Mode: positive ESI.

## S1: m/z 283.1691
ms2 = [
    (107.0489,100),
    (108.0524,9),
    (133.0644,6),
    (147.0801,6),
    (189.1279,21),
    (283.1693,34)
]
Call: The ion is C19H23O2+. Eluted at 251 s.

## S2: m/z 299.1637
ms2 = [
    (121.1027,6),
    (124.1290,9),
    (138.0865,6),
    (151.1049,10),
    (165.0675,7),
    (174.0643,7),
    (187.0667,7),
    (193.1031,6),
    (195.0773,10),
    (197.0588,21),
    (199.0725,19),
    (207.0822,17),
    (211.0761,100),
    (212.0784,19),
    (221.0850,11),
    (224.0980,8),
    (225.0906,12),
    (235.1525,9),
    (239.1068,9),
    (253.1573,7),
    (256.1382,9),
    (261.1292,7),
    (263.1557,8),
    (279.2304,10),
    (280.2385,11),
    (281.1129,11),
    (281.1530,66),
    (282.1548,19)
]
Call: Fragments: 281.1530 C19H21O2+, 211.0761 C14H11O2+. The ion is C19H23O3+. Eluted at 262 s.
Candidates for C19H22O3 [M+H]+, with the chance of each: Deoxyneocryptotanshinone, CC(C)C1=C(O)c2ccc3c(c2C(=O)C1=O)CCCC3(C)C 0.12 | CC(CO)C1=Cc2ccc3c(c2C(=O)C1=O)CCCC3(C)C 0.05 | CC1CC2=C(O1)c1ccc3c(c1C(O)C2=O)CCCC3(C)C (in silico) 0.03 | something else 0.80

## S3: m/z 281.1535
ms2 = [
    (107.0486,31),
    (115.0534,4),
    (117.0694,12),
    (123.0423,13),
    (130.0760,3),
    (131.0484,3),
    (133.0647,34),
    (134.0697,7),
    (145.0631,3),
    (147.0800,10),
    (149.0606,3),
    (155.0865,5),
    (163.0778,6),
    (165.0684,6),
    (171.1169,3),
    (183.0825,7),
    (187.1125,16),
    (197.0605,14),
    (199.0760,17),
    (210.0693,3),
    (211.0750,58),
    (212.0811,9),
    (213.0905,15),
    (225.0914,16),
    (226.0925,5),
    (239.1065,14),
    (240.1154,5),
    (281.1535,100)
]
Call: Fragments: 211.0750 C14H11O2+, 133.0647 C9H9O+, 107.0486 C7H7O+. Ion formula probably C19H21O2+. Eluted at 264 s.

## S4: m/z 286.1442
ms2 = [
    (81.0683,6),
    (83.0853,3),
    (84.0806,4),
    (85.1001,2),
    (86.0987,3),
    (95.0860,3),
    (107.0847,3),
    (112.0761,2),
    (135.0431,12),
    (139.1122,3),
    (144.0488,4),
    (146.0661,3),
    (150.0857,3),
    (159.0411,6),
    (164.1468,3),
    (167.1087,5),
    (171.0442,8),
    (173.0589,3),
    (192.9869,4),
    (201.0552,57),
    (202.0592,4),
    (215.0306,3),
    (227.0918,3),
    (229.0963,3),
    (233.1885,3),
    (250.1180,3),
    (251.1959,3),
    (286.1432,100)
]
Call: The ion is C17H20NO3+. Class: Benzodioxoles. Eluted at 289 s.

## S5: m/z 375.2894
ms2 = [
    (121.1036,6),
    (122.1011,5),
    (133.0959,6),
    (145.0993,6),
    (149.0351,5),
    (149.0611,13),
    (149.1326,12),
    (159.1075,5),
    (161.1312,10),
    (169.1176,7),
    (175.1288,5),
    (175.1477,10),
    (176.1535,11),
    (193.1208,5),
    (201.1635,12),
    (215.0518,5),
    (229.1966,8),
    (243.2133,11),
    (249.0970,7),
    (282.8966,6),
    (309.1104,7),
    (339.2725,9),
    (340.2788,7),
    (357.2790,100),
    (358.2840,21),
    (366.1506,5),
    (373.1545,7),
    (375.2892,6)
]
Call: Fragments: 357.2790 C24H37O2+, 149.1326 C11H17+. The ion is C24H39O3+. Class: Steroids and steroid derivatives. Eluted at 291 s.

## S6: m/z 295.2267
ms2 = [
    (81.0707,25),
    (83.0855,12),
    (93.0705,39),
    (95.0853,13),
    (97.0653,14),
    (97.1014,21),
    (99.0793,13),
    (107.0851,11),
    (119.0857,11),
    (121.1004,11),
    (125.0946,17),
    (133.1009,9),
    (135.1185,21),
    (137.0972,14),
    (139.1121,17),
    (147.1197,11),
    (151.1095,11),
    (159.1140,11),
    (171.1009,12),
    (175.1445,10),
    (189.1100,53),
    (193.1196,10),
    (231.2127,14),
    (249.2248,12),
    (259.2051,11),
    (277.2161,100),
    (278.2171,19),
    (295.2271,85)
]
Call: Peaks explained: 277.2161 C18H29O2+, 93.0705 C7H9+. The ion is C18H31O3+. Eluted at 307 s.

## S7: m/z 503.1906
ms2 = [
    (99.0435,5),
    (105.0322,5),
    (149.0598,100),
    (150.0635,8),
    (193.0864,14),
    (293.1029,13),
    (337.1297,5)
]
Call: Ion C26H31O10+, likely [M+H]+ of C26H30O10; structure open. Class: Benzene and substituted derivatives. Eluted at 325 s.
Candidates for C26H30O10 [M+H]+, with the chance of each: O=C(CCC(=O)OCCOCCOC(=O)c1ccccc1)OCCOCCOC(=O)c1ccccc1 (in silico) 0.22 | something else 0.78

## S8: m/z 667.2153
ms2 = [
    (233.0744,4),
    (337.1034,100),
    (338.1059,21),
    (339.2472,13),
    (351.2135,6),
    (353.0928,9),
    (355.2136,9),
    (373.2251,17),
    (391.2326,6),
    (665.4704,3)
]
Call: Not annotated. Eluted at 328 s.

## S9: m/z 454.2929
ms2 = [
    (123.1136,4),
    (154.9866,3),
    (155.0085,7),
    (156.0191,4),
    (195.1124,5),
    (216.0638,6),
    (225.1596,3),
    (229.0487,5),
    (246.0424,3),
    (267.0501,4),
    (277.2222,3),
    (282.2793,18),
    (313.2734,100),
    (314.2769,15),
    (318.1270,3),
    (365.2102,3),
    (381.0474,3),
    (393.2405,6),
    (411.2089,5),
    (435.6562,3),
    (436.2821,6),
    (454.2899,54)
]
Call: Level 3: LPE 16:0 | C21H44NO7P | [M+H]+. Branching and the place of the chain on the backbone are not determined. Eluted at 342 s.

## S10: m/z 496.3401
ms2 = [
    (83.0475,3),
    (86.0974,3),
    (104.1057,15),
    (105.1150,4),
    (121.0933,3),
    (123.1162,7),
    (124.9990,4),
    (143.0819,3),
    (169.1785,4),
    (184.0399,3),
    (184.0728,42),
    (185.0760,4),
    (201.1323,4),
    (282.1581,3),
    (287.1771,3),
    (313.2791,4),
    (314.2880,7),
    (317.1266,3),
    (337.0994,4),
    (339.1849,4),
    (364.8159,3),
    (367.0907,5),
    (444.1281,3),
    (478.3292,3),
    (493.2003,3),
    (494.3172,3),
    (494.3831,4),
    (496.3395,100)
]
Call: [M+H]+ of LPC 16:0, C24H50NO7P (rule-based lipid annotation). The spectrum gives chain length, not branching or attachment site. Eluted at 344 s.

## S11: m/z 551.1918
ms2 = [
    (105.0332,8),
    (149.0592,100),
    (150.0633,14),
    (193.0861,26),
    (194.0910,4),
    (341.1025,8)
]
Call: Ion C30H31O10+, likely [M+H]+ of C30H30O10; structure open. Class: Benzene and substituted derivatives. Eluted at 353 s.
Candidates for C30H30O10 [M+H]+, with the chance of each: O=C(OCCOCCOC(=O)c1ccccc1C(=O)OCCOCCOC(=O)c1ccccc1)c1ccccc1 (in silico) 0.22 | something else 0.78

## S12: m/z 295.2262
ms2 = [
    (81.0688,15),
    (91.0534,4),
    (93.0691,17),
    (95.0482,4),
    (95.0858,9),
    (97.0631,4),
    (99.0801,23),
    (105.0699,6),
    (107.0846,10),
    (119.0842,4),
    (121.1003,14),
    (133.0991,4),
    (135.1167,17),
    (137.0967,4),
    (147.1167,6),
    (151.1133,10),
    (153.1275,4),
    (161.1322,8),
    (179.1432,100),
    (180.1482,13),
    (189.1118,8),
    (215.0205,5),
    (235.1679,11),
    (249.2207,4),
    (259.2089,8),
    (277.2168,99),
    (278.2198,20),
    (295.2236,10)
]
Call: Level 3: C18H30O3 | [M+H]+ | FA 18:3;O or isomer. The places of the oxygens and of any double bond are not determined. Belongs to fatty acid. Eluted at 355 s.

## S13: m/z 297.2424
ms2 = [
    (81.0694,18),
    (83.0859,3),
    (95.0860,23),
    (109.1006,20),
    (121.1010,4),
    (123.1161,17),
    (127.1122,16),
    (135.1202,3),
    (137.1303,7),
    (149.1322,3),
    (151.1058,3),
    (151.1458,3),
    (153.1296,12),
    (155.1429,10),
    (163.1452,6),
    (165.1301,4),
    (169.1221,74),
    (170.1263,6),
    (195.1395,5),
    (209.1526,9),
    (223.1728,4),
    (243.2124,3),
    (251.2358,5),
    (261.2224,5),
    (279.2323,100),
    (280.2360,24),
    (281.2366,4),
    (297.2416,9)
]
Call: Main product ions: 279.2323 C18H31O2+, 169.1221 C10H17O2+, 109.1006 C8H13+, 95.0860 C7H11+. The ion is C18H33O3+. Eluted at 374 s.

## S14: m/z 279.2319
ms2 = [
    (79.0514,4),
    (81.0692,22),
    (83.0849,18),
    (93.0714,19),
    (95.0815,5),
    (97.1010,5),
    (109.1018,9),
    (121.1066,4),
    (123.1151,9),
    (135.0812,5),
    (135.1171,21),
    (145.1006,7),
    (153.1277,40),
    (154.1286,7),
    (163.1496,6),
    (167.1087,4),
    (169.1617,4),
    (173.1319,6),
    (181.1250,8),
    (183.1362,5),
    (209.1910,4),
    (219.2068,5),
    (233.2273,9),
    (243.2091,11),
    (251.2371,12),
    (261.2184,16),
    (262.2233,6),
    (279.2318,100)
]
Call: Fragment formulas: 153.1277 C10H17O+, 81.0692 C6H9+. The ion is C18H31O2+. Eluted at 377 s.

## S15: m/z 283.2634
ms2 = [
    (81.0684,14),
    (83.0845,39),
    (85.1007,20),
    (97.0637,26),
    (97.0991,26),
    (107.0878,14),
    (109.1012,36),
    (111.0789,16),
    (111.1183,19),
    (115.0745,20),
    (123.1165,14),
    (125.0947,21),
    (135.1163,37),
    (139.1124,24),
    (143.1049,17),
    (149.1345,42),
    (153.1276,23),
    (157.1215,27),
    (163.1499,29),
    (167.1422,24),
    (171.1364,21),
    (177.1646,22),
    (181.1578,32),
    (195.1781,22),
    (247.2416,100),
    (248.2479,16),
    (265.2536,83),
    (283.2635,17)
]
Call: The ion is C18H35O2+. Eluted at 382 s.

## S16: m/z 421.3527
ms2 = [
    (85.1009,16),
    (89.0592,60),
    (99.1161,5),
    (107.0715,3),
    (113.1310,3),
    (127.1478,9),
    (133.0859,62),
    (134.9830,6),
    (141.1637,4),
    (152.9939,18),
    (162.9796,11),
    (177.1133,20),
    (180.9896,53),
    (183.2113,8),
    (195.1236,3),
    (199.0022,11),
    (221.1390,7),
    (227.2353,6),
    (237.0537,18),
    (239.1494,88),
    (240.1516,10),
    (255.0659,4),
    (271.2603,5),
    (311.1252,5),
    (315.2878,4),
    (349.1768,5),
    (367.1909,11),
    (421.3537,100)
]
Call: Peaks explained: 239.1494 C10H23O6+, 85.1009 C6H13+. Ion C23H49O6+, likely [M+H]+ of C23H48O6; structure open. Class: Organooxygen compounds. Eluted at 401 s.
Candidates for C23H48O6 [M+H]+, with the chance of each: 2-[2-[2-[2-(2-tridecoxyethoxy)ethoxy]ethoxy]ethoxy]ethanol, CCCCCCCCCCCCCOCCOCCOCCOCCOCCO 0.26 | something else 0.74

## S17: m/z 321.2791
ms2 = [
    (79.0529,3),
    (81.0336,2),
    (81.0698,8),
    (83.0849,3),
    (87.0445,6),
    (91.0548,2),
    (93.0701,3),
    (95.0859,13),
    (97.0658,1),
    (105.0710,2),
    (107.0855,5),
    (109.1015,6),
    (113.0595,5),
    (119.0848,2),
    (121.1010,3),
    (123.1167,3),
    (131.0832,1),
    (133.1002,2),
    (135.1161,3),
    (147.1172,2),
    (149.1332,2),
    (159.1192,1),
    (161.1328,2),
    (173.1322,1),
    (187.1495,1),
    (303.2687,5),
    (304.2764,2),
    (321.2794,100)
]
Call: The ion is C21H37O2+. Eluted at 402 s.

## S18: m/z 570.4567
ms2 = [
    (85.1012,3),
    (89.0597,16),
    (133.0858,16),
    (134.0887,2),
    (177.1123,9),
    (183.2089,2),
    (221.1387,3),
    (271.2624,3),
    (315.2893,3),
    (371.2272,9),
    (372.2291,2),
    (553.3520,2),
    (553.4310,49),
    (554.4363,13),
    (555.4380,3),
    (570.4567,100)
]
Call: Fragments: 553.4310 C29H61O9+, 133.0858 C6H13O3+. Ion C29H64NO9+, likely [M+NH4]+ of C29H60O9; structure open. Class: Organooxygen compounds. Eluted at 405 s.
Candidates for C29H60O9 [M+NH4]+, with the chance of each: CCCCCCCCCCCCCOCCOCCOCCOCCOCCOCCOCCOCCO 0.33 | CC(C)CCCCCCCCCCOCCOCCOCCOCCOCCOCCOCCOCCO 0.07 | something else 0.60

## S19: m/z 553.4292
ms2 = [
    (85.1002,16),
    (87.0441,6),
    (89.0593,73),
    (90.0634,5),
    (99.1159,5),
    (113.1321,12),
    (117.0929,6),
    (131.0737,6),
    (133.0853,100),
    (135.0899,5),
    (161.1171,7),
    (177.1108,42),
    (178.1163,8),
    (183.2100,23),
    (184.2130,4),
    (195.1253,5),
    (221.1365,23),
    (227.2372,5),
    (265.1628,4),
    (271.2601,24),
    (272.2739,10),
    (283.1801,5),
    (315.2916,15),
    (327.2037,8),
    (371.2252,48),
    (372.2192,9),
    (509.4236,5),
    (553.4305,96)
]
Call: Ion C29H61O9+, likely [M+H]+ of C29H60O9; structure open. Class: Organooxygen compounds. Eluted at 406 s.
Candidates for C29H60O9 [M+H]+, with the chance of each: CCCCCCCCCCCCCOCCOCCOCCOCCOCCOCCOCCOCCO 0.36 | CC(C)CCCCCCCCCCOCCOCCOCCOCCOCCOCCOCCOCCO 0.05 | something else 0.59

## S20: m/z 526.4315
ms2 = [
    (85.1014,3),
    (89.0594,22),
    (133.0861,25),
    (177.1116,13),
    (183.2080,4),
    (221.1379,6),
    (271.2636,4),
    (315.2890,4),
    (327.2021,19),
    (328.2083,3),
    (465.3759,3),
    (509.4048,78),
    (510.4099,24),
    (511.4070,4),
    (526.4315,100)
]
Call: Fragment formulas: 509.4048 C27H57O8+, 327.2021 C14H31O8+, 271.2636 C17H35O2+. Ion C27H60NO8+, likely [M+NH4]+ of C27H56O8; structure open. Class: Organooxygen compounds. Eluted at 406 s.
Candidates for C27H56O8 [M+NH4]+, with the chance of each: CCCCCCCCCCCCCOCCOCCOCCOCCOCCOCCOCCO 0.23 | CC(C)CCCCCCCCCCOCCOCCOCCOCCOCCOCCOCCO 0.16 | something else 0.61

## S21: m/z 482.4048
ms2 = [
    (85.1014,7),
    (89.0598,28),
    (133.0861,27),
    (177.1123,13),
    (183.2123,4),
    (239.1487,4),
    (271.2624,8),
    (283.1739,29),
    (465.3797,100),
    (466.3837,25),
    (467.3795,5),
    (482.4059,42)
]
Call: Ion C25H56NO7+, likely [M+NH4]+ of C25H52O7; structure open. Class: Organooxygen compounds. Eluted at 407 s.
Candidates for C25H52O7 [M+NH4]+, with the chance of each: CCCCCCCCCCCCCOCCOCCOCCOCCOCCOCCO 0.33 | CC(C)CCCCCCCCCCOCCOCCOCCOCCOCCOCCO 0.15 | something else 0.52

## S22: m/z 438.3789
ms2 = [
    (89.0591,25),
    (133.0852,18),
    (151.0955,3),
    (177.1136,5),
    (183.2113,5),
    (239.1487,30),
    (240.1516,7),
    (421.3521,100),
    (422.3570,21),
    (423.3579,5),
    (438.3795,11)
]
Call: Peaks explained: 421.3521 C23H49O6+, 239.1487 C10H23O6+, 183.2113 C13H27+. Ion C23H52NO6+, likely [M+NH4]+ of C23H48O6; structure open. Class: Organooxygen compounds. Eluted at 407 s.
Candidates for C23H48O6 [M+NH4]+, with the chance of each: 2-[2-[2-[2-(2-tridecoxyethoxy)ethoxy]ethoxy]ethoxy]ethanol, CCCCCCCCCCCCCOCCOCCOCCOCCOCCO 0.37 | CCCCCCCCCCC(C)COCCOCCOCCOCCOCCO (in silico) 0.03 | something else 0.60

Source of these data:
Source: Homo sapiens
Acquired on: maXis
Sample metadata: material: feces
Study: Danone fermentation study
Repository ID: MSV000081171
